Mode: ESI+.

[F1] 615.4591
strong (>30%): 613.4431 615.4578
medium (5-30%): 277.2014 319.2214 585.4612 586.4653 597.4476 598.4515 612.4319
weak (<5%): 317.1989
Level 4: C33H62N2O8 | [M+H]+. Elutes at 401 s.

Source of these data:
Species named by the depositors: Several mushrooms species
Acquired on: impact HD
Setting: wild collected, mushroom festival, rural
Extract: methanol
Material: mushroom fruiting body tissue
Title: Mount Pisgah Mushrooms 2019 Samples
Repository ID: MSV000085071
